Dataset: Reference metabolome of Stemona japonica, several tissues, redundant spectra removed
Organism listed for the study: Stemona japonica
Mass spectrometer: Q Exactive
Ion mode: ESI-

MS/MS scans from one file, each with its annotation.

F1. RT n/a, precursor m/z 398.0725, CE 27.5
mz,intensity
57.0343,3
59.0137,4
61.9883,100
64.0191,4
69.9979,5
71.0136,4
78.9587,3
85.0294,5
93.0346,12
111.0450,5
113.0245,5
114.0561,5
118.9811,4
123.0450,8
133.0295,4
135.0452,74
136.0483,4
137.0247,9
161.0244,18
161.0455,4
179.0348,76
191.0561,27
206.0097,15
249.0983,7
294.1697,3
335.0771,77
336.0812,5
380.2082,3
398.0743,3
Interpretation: Ion formula C16H16NO11-; adduct and structure open. Class: Organooxygen compounds. Confidence 0.96.
Fragment ions: 59.0137 = C2H3O2-; 64.0191 = C4H2N-; 71.0136 = C3H3O2-; 85.0294 = C4H5O2-; 93.0346 = C6H5O-; 111.0450 = C6H7O2-; 113.0245 = C5H5O3-; 114.0561 = C5H8NO2-; 123.0450 = C7H7O2-; 135.0452 = C8H7O2-; 137.0247 = C7H5O3-; 161.0244 = C9H5O3-; 179.0348 = C9H7O4-; 191.0561 = C7H11O6-; 398.0743 = precursor

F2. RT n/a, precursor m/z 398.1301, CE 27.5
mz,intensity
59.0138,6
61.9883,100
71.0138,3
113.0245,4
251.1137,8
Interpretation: Level 4: C14H24NO12-.
Fragment ions: 59.0138 = C2H3O2-; 251.1137 = C10H19O7-

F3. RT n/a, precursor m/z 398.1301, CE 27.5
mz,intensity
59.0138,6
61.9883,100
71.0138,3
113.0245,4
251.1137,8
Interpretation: Precursor ion composition C14H24NO12-; no structure assigned.
Fragment ions: 59.0138 = C2H3O2-; 251.1137 = C10H19O7-

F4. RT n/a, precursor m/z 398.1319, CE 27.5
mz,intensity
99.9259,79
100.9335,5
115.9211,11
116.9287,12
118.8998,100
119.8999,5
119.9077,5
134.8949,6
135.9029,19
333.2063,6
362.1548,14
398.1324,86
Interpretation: No annotation.

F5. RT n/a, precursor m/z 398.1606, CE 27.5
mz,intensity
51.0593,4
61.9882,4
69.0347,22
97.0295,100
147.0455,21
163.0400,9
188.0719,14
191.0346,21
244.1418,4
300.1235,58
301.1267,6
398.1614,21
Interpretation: Ion formula probably C22H24NO6-. Confidence 0.83.
Fragment ions: 69.0347 = C4H5O-; 97.0295 = C5H5O2-; 147.0455 = C9H7O2-; 163.0400 = C9H7O3-; 188.0719 = C11H10NO2-; 191.0346 = C10H7O4-; 300.1235 = C17H18NO4- loss of C5H6O2; 398.1614 = precursor

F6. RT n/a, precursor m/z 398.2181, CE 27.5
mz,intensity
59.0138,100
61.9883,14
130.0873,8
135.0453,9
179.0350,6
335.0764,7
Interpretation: Ion formula probably C20H32NO7-. Confidence 0.85.
Fragment ions: 59.0138 = C2H3O2-; 130.0873 = C6H12NO2-; 135.0453 = C8H7O2-; 179.0350 = C9H7O4-

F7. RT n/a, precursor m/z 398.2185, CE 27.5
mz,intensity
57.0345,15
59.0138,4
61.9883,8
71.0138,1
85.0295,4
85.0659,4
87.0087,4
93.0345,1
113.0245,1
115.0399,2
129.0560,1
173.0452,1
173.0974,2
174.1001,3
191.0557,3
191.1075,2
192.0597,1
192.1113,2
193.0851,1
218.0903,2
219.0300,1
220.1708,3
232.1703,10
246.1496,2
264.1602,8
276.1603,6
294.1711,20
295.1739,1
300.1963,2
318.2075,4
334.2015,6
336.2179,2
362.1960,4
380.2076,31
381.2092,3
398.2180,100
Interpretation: Ion formula C20H32NO7-; adduct and structure open. Confidence 0.97.
Fragment ions: 57.0345 = C3H5O-; 59.0138 = C2H3O2-; 85.0295 = C4H5O2-; 85.0659 = C5H9O-; 87.0087 = C3H3O3-; 93.0345 = C6H5O-; 115.0399 = C5H7O3-; 129.0560 = C6H9O3-; 173.0452 = C7H9O5-; 173.0974 = C12H13O-; 191.0557 = C7H11O6-; 191.1075 = C12H15O2-; 220.1708 = C14H22NO-; 232.1703 = C15H22NO-; 246.1496 = C15H20NO2-; 264.1602 = C15H22NO3-; 276.1603 = C16H22NO3-; 294.1711 = C16H24NO4-; 300.1963 = C19H26NO2- loss of CH6O5; 318.2075 = C19H28NO3- loss of CH4O4; 334.2015 = C19H28NO4- loss of CH2O2 + H2O; 336.2179 = C19H30NO4- loss of CH2O3; 380.2076 = C20H30NO6- loss of H2O; 398.2180 = precursor

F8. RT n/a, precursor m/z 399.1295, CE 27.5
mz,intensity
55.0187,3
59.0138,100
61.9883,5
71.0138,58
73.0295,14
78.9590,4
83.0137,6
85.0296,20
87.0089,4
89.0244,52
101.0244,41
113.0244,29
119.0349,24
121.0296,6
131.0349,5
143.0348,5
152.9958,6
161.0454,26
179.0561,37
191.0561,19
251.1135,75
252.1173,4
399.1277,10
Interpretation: Likely formula C18H24O10 ([M-H]-, ion C18H23O10-). Confidence 0.89.
Fragment ions: 59.0138 = C2H3O2-; 71.0138 = C3H3O2-; 73.0295 = C3H5O2-; 83.0137 = C4H3O2-; 85.0296 = C4H5O2-; 87.0089 = C3H3O3-; 89.0244 = C3H5O3-; 101.0244 = C4H5O3-; 113.0244 = C5H5O3-; 119.0349 = C4H7O4-; 121.0296 = C7H5O2-; 131.0349 = C5H7O4-; 143.0348 = C6H7O4-; 161.0454 = C6H9O5-; 179.0561 = C6H11O6-; 191.0561 = C7H11O6-; 251.1135 = C10H19O7-; 399.1277 = precursor

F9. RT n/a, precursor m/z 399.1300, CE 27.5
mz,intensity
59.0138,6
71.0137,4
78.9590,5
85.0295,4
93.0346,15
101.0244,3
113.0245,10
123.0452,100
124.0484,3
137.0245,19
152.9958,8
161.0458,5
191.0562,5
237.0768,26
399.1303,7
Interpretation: Likely formula C18H24O10 ([M-H]-, ion C18H23O10-). Confidence 0.74.
Fragment ions: 59.0138 = C2H3O2-; 71.0137 = C3H3O2-; 93.0346 = C6H5O-; 113.0245 = C5H5O3-; 123.0452 = C7H7O2-; 137.0245 = C7H5O3-; 161.0458 = C6H9O5-; 191.0562 = C7H11O6-; 237.0768 = C12H13O5-; 399.1303 = precursor

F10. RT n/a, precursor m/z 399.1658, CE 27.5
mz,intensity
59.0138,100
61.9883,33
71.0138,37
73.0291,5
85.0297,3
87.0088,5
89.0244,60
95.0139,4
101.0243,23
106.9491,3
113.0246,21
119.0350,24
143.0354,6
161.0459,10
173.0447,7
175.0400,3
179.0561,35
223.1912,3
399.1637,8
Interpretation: Ion formula C19H27O9-; adduct and structure open. Confidence 1.00.
Fragment ions: 59.0138 = C2H3O2-; 71.0138 = C3H3O2-; 73.0291 = C3H5O2-; 87.0088 = C3H3O3-; 89.0244 = C3H5O3-; 95.0139 = C5H3O2-; 101.0243 = C4H5O3-; 113.0246 = C5H5O3-; 119.0350 = C4H7O4-; 143.0354 = C6H7O4-; 161.0459 = C6H9O5-; 173.0447 = C7H9O5-; 179.0561 = C6H11O6-; 399.1637 = precursor

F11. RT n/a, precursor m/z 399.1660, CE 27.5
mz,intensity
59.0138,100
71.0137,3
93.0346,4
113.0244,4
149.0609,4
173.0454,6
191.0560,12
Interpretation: Ion formula C19H27O9-; adduct and structure open. Confidence 0.99.
Fragment ions: 59.0138 = C2H3O2-; 93.0346 = C6H5O-; 149.0609 = C9H9O2-; 173.0454 = C7H9O5-; 191.0560 = C7H11O6-

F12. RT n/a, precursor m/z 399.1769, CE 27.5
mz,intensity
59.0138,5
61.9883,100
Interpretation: Ion formula C18H27N2O8-; adduct and structure open. Confidence 0.94.
Fragment ions: 59.0138 = C2H3O2-

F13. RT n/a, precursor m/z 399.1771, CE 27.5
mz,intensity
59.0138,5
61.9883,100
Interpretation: Ion formula C18H27N2O8-; adduct and structure open. Confidence 0.94.
Fragment ions: 59.0138 = C2H3O2-

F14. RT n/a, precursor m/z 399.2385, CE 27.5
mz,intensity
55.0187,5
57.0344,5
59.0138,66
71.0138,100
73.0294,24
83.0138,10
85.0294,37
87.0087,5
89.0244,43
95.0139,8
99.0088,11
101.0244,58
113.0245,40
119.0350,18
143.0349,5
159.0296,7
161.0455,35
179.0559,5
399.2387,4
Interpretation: Likely formula C21H36O7 ([M-H]-, ion C21H35O7-). Class: Prenol lipids. Confidence 0.98.
Fragment ions: 55.0187 = C3H3O-; 57.0344 = C3H5O-; 59.0138 = C2H3O2-; 71.0138 = C3H3O2-; 73.0294 = C3H5O2-; 83.0138 = C4H3O2-; 85.0294 = C4H5O2-; 87.0087 = C3H3O3-; 89.0244 = C3H5O3-; 95.0139 = C5H3O2-; 99.0088 = C4H3O3-; 101.0244 = C4H5O3-; 113.0245 = C5H5O3-; 119.0350 = C4H7O4-; 143.0349 = C6H7O4-; 159.0296 = C6H7O5-; 161.0455 = C6H9O5-; 179.0559 = C6H11O6-; 399.2387 = precursor

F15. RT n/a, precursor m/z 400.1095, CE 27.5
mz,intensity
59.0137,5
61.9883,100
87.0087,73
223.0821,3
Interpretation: Level 4: C13H22NO13-.
Fragment ions: 59.0137 = C2H3O2-; 87.0087 = C3H3O3-

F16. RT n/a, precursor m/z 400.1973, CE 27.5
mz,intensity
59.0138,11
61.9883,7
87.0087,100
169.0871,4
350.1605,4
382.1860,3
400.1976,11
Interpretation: Likely formula C19H31NO8 ([M-H]-, ion C19H30NO8-). Confidence 0.74.
Fragment ions: 59.0138 = C2H3O2-; 87.0087 = C3H3O3-; 169.0871 = C9H13O3-; 350.1605 = C18H24NO6- loss of CH6O2; 400.1976 = precursor

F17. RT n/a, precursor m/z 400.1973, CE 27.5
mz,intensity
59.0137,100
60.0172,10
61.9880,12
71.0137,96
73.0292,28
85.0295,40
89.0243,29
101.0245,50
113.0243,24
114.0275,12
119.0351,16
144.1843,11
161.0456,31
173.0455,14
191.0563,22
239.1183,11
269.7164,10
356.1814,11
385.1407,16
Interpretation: Ion formula C19H30NO8-; adduct and structure open. Confidence 0.98.
Fragment ions: 59.0137 = C2H3O2-; 71.0137 = C3H3O2-; 73.0292 = C3H5O2-; 85.0295 = C4H5O2-; 89.0243 = C3H5O3-; 101.0245 = C4H5O3-; 113.0243 = C5H5O3-; 119.0351 = C4H7O4-; 161.0456 = C6H9O5-; 173.0455 = C7H9O5-; 191.0563 = C7H11O6-

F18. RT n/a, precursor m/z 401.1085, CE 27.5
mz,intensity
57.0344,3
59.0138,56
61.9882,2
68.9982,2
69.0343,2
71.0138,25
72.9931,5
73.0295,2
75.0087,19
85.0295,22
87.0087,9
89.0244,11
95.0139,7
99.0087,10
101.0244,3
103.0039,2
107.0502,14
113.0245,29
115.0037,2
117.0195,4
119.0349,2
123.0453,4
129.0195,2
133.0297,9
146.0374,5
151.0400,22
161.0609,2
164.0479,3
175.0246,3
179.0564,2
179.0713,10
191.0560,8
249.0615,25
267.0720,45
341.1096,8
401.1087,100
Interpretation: Ion formula C17H21O11-; adduct and structure open. Class: Organooxygen compounds. Confidence 1.00.
Fragment ions: 57.0344 = C3H5O-; 59.0138 = C2H3O2-; 69.0343 = C4H5O-; 71.0138 = C3H3O2-; 72.9931 = C2HO3-; 75.0087 = C2H3O3-; 85.0295 = C4H5O2-; 87.0087 = C3H3O3-; 89.0244 = C3H5O3-; 95.0139 = C5H3O2-; 99.0087 = C4H3O3-; 101.0244 = C4H5O3-; 103.0039 = C3H3O4-; 107.0502 = C7H7O-; 113.0245 = C5H5O3-; 117.0195 = C4H5O4-; 123.0453 = C7H7O2-; 133.0297 = C8H5O2-; 151.0400 = C8H7O3-; 175.0246 = C6H7O6-; 179.0564 = C6H11O6-; 179.0713 = C10H11O3-; 191.0560 = C7H11O6-; 249.0615 = C9H13O8-; 267.0720 = C9H15O9-; 401.1087 = precursor
